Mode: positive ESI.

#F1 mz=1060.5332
mz = 95.0860 height = 69 ann = C7H11+
mz = 109.1015 height = 87 ann = C8H13+
mz = 127.0391 height = 53 ann = C6H7O3+
mz = 137.1326 height = 55 ann = C10H17+
mz = 145.0496 height = 55 ann = C6H9O4+
mz = 149.1324 height = 92 ann = C11H17+
mz = 189.1639 height = 70 ann = C14H21+
mz = 191.1793 height = 450 ann = C14H23+
mz = 201.1636 height = 128 ann = C15H21+
mz = 203.1793 height = 277 ann = C15H23+
mz = 205.1955 height = 269 ann = C15H25+
mz = 217.1958 height = 82 ann = C16H25+
mz = 235.1691 height = 84 ann = C15H23O2+
mz = 247.1693 height = 221 ann = C16H23O2+
mz = 261.1849 height = 98 ann = C17H25O2+
mz = 263.0392 height = 69 ann = C9H11O9+
mz = 393.3496 height = 129
mz = 439.3571 height = 1000 ann = C30H47O2+
-> Likely formula C51H78O22 ([M+NH4]+, ion C51H82NO22+). RT 6.3 min.

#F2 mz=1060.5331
mz = 85.0290 height = 115 ann = C4H5O2+
mz = 95.0859 height = 90 ann = C7H11+
mz = 109.1012 height = 84 ann = C8H13+
mz = 127.0389 height = 104 ann = C6H7O3+
mz = 149.1325 height = 96 ann = C11H17+
mz = 159.0289 height = 74 ann = C6H7O5+
mz = 189.1641 height = 102 ann = C14H21+
mz = 191.1794 height = 508 ann = C14H23+
mz = 201.1632 height = 123 ann = C15H21+
mz = 203.1792 height = 265 ann = C15H23+
mz = 205.1948 height = 309 ann = C15H25+
mz = 245.0282 height = 75 ann = C9H9O8+
mz = 247.1686 height = 284 ann = C16H23O2+
mz = 249.1846 height = 88 ann = C16H25O2+
mz = 261.1843 height = 109 ann = C17H25O2+
mz = 263.0392 height = 183 ann = C9H11O9+
mz = 393.3522 height = 179 ann = C29H45+
mz = 439.3574 height = 1000 ann = C30H47O2+
-> Likely formula C51H78O22 ([M+NH4]+, ion C51H82NO22+). RT 6.3 min.

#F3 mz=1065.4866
mz = 271.0434 height = 76 ann = C9H12NaO8+
mz = 289.0534 height = 65 ann = C9H14NaO9+
mz = 361.0752 height = 104 ann = C12H18NaO11+
mz = 447.0746 height = 160 ann = C15H20NaO14+
mz = 641.3967 height = 38
mz = 683.4138 height = 111
mz = 709.3877 height = 62
mz = 727.4018 height = 1000 ann = C39H60NaO11+
mz = 1021.4825 height = 33
mz = 1065.4893 height = 499 ann = C51H78NaO22+ (precursor)
-> Likely formula C51H78O22 ([M+Na]+, ion C51H78NaO22+). RT 6.2 min.

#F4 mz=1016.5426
mz = 85.0289 height = 224 ann = C4H5O2+
mz = 109.0287 height = 246 ann = C6H5O2+
mz = 109.1015 height = 96 ann = C8H13+
mz = 127.0391 height = 284 ann = C6H7O3+
mz = 159.0293 height = 103 ann = C6H7O5+
mz = 187.0600 height = 80 ann = C8H11O5+
mz = 191.1794 height = 391 ann = C14H23+
mz = 201.0394 height = 316 ann = C8H9O6+
mz = 201.1640 height = 178 ann = C15H21+
mz = 203.1793 height = 270 ann = C15H23+
mz = 205.0708 height = 247 ann = C8H13O6+
mz = 205.1952 height = 375 ann = C15H25+
mz = 217.1949 height = 99 ann = C16H25+
mz = 219.0499 height = 947 ann = C8H11O7+
mz = 235.1695 height = 84 ann = C15H23O2+
mz = 247.1695 height = 227 ann = C16H23O2+
mz = 393.3506 height = 132 ann = C29H45+
mz = 439.3571 height = 1000 ann = C30H47O2+
-> Likely formula C50H78O20 ([M+NH4]+, ion C50H82NO20+). RT 6.4 min.

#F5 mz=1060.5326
mz = 85.0291 height = 108 ann = C4H5O2+
mz = 95.0859 height = 100 ann = C7H11+
mz = 105.0187 height = 80 ann = C3H5O4+
mz = 127.0392 height = 115 ann = C6H7O3+
mz = 145.0492 height = 118 ann = C6H9O4+
mz = 149.1326 height = 80 ann = C11H17+
mz = 189.1639 height = 88 ann = C14H21+
mz = 191.1794 height = 406 ann = C14H23+
mz = 201.1639 height = 127 ann = C15H21+
mz = 203.1794 height = 286 ann = C15H23+
mz = 205.1951 height = 299 ann = C15H25+
mz = 217.1941 height = 114 ann = C16H25+
mz = 231.0495 height = 90 ann = C9H11O7+
mz = 247.1688 height = 232 ann = C16H23O2+
mz = 261.1847 height = 126 ann = C17H25O2+
mz = 263.0393 height = 114 ann = C9H11O9+
mz = 393.3510 height = 133 ann = C29H45+
mz = 439.3573 height = 1000 ann = C30H47O2+
-> Likely formula C51H78O22 ([M+NH4]+, ion C51H82NO22+). RT 6.2 min.

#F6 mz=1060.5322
mz = 85.0289 height = 82 ann = C4H5O2+
mz = 95.0860 height = 66 ann = C7H11+
mz = 127.0390 height = 91 ann = C6H7O3+
mz = 145.0494 height = 60 ann = C6H9O4+
mz = 149.1324 height = 65 ann = C11H17+
mz = 189.1637 height = 84 ann = C14H21+
mz = 191.1793 height = 390 ann = C14H23+
mz = 201.1638 height = 92 ann = C15H21+
mz = 203.1794 height = 234 ann = C15H23+
mz = 205.1951 height = 272 ann = C15H25+
mz = 217.1946 height = 68 ann = C16H25+
mz = 235.1692 height = 65 ann = C15H23O2+
mz = 247.1690 height = 216 ann = C16H23O2+
mz = 249.1846 height = 62 ann = C16H25O2+
mz = 261.1845 height = 76 ann = C17H25O2+
mz = 263.0396 height = 78 ann = C9H11O9+
mz = 393.3512 height = 198 ann = C29H45+
mz = 439.3568 height = 1000 ann = C30H47O2+
-> Likely formula C51H78O22 ([M+NH4]+, ion C51H82NO22+). Class: Prenol lipids. RT 6.2 min.

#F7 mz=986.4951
mz = 95.0860 height = 97 ann = C7H11+
mz = 109.1017 height = 100 ann = C8H13+
mz = 137.1325 height = 124 ann = C10H17+
mz = 145.0495 height = 102 ann = C6H9O4+
mz = 183.1168 height = 114 ann = C14H15+
mz = 191.1794 height = 579 ann = C14H23+
mz = 203.1795 height = 158 ann = C15H23+
mz = 205.1943 height = 97 ann = C15H25+
mz = 387.3043 height = 658 ann = C29H39+
mz = 405.3149 height = 1000 ann = C29H41O+
mz = 433.3092 height = 113 ann = C30H41O2+
mz = 447.3230 height = 270
mz = 465.3366 height = 381 ann = C31H45O3+
mz = 493.3304 height = 129 ann = C32H45O4+
mz = 507.3464 height = 673 ann = C33H47O4+
mz = 535.3448 height = 99
mz = 553.3521 height = 157 ann = C34H49O6+
mz = 613.3714 height = 288
-> Likely formula C48H72O20 ([M+NH4]+, ion C48H76NO20+). RT 6.4 min.

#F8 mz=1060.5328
mz = 85.0292 height = 60 ann = C4H5O2+
mz = 95.0863 height = 72 ann = C7H11+
mz = 137.1330 height = 60 ann = C10H17+
mz = 145.0501 height = 59 ann = C6H9O4+
mz = 149.1332 height = 71 ann = C11H17+
mz = 189.1631 height = 96 ann = C14H21+
mz = 191.1793 height = 475 ann = C14H23+
mz = 201.1639 height = 113 ann = C15H21+
mz = 203.1793 height = 280 ann = C15H23+
mz = 205.1953 height = 351 ann = C15H25+
mz = 217.1956 height = 87 ann = C16H25+
mz = 235.1697 height = 83 ann = C15H23O2+
mz = 247.1697 height = 231 ann = C16H23O2+
mz = 249.1859 height = 86 ann = C16H25O2+
mz = 261.1857 height = 87 ann = C17H25O2+
mz = 263.0407 height = 86 ann = C9H11O9+
mz = 393.3521 height = 162 ann = C29H45+
mz = 439.3574 height = 1000 ann = C30H47O2+
-> Likely formula C51H78O22 ([M+NH4]+, ion C51H82NO22+). RT 6.3 min.

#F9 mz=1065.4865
mz = 185.0419 height = 50 ann = C6H10NaO5+
mz = 186.8598 height = 51
mz = 187.7877 height = 57
mz = 271.0439 height = 93
mz = 289.0532 height = 231 ann = C9H14NaO9+
mz = 299.8625 height = 54
mz = 361.0742 height = 148 ann = C12H18NaO11+
mz = 427.9476 height = 66
mz = 447.0737 height = 598 ann = C15H20NaO14+
mz = 465.0860 height = 150 ann = C15H22NaO15+
mz = 494.8908 height = 52
mz = 641.3996 height = 278
mz = 683.4118 height = 114 ann = C38H60NaO9+
mz = 727.4022 height = 688 ann = C39H60NaO11+
mz = 817.4243 height = 64
mz = 1021.5005 height = 76 ann = C50H78NaO20+ (CO2 lost)
mz = 1065.4874 height = 1000 ann = C51H78NaO22+ (precursor)
-> Likely formula C51H78O22 ([M+Na]+, ion C51H78NaO22+). RT 6.2 min.

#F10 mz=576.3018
mz = 81.0704 height = 629 ann = C6H9+
mz = 85.0290 height = 788 ann = C4H5O2+
mz = 93.0705 height = 314 ann = C7H9+
mz = 95.0860 height = 858 ann = C7H11+
mz = 105.0702 height = 730 ann = C8H9+
mz = 107.0857 height = 709 ann = C8H11+
mz = 109.1015 height = 696 ann = C8H13+
mz = 119.0858 height = 437 ann = C9H11+
mz = 121.1015 height = 323 ann = C9H13+
mz = 127.0391 height = 414 ann = C6H7O3+
mz = 133.1012 height = 390 ann = C10H13+
mz = 141.0181 height = 822 ann = C6H5O4+
mz = 145.0495 height = 1000 ann = C6H9O4+
mz = 147.1167 height = 970 ann = C11H15+
mz = 159.0288 height = 249 ann = C6H7O5+
mz = 161.1328 height = 235 ann = C12H17+
mz = 163.0600 height = 360 ann = C6H11O5+
mz = 203.1796 height = 740 ann = C15H23+
-> Likely formula C27H42O12 ([M+NH4]+, ion C27H46NO12+). RT 6.5 min.

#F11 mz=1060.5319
mz = 85.0289 height = 86 ann = C4H5O2+
mz = 105.0186 height = 92 ann = C3H5O4+
mz = 127.0390 height = 124 ann = C6H7O3+
mz = 145.0495 height = 73 ann = C6H9O4+
mz = 149.1325 height = 72 ann = C11H17+
mz = 189.1636 height = 80 ann = C14H21+
mz = 191.1794 height = 425 ann = C14H23+
mz = 201.1637 height = 120 ann = C15H21+
mz = 203.1793 height = 263 ann = C15H23+
mz = 205.1950 height = 304 ann = C15H25+
mz = 217.1950 height = 80 ann = C16H25+
mz = 231.0497 height = 77 ann = C9H11O7+
mz = 247.1691 height = 219 ann = C16H23O2+
mz = 249.1851 height = 69 ann = C16H25O2+
mz = 261.1843 height = 103 ann = C17H25O2+
mz = 263.0395 height = 80 ann = C9H11O9+
mz = 393.3510 height = 204 ann = C29H45+
mz = 439.3570 height = 1000 ann = C30H47O2+
-> Likely formula C51H78O22 ([M+NH4]+, ion C51H82NO22+). RT 6.2 min.

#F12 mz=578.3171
mz = 81.0704 height = 96 ann = C6H9+
mz = 85.0289 height = 803 ann = C4H5O2+
mz = 95.0860 height = 193 ann = C7H11+
mz = 97.0288 height = 167 ann = C5H5O2+
mz = 109.1015 height = 185 ann = C8H13+
mz = 123.1169 height = 59 ann = C9H15+
mz = 127.0392 height = 375 ann = C6H7O3+
mz = 133.8651 height = 52
mz = 135.1168 height = 99 ann = C10H15+
mz = 141.0183 height = 940 ann = C6H5O4+
mz = 145.0493 height = 1000 ann = C6H9O4+
mz = 149.1322 height = 583 ann = C11H17+
mz = 159.0286 height = 257 ann = C6H7O5+
mz = 163.0600 height = 394 ann = C6H11O5+
mz = 174.9212 height = 60
mz = 205.1948 height = 721 ann = C15H25+
mz = 336.3784 height = 130
mz = 473.3575 height = 59
-> Likely formula C27H44O12 ([M+NH4]+, ion C27H48NO12+). RT 6.4 min.

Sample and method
Source: Pereskia grandifolia
Acquired on: Orbitrap Fusion
Material: leaf
Setting: botanical garden, adult live plants
Dataset: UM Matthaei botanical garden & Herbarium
